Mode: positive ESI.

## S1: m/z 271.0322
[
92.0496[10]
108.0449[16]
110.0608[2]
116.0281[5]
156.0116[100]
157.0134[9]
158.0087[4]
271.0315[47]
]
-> [M+H]+, C9H10N4O2S2, Cc1nnc(NS(=O)(=O)c2ccc(N)cc2)s1, sulfamethizole [level 2]. Class: Benzene and substituted derivatives. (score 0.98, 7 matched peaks). Elutes at 2.2 min.
Assigned peaks: m/z 271.0315 C9H11N4O2S2+ (precursor) | m/z 158.0087 C6H8NS2+ | m/z 156.0116 C6H6NO2S+ (piece *S(=O)(=O)c1ccc(N)cc1) | m/z 116.0281 C3H6N3S+ | m/z 108.0449 C6H6NO+ | m/z 92.0496 C6H6N+ (piece *c1ccc(N)cc1)

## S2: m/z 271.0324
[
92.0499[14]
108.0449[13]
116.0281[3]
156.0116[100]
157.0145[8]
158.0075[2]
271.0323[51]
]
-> [M+H]+ of sulfamethizole (C9H10N4O2S2); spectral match. Cc1nnc(NS(=O)(=O)c2ccc(N)cc2)s1. (Benzene and substituted derivatives). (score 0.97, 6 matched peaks). Elutes at 2.2 min.
Assigned peaks: m/z 271.0323 C9H11N4O2S2+ (precursor) | m/z 156.0116 C6H6NO2S+ (piece *S(=O)(=O)c1ccc(N)cc1) | m/z 116.0281 C3H6N3S+ | m/z 108.0449 C6H6NO+ | m/z 92.0499 C6H6N+ (piece *c1ccc(N)cc1)

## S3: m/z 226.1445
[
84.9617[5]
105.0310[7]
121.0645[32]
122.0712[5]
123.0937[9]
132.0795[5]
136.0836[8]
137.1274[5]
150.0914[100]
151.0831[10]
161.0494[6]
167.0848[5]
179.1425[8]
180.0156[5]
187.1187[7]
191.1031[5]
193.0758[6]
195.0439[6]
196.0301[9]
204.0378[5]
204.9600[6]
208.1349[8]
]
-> Ion C12H20NO3+, likely [M+H]+ of C12H19NO3; structure open. Confidence 0.91. Elutes at 0.6 min.
Assigned peaks: m/z 208.1349 C12H18NO2+ | m/z 150.0914 C9H12NO+ | m/z 132.0795 C9H10N+ | m/z 121.0645 C8H9O+

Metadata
Species: Homo sapiens
Mass spectrometer: impact
Extract: ethanol-water (9:1)
Material: feces
Time: day 18
Clinical group: healthy
Method: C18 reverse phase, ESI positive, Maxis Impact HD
Study: Malawi Legume Study
Accession: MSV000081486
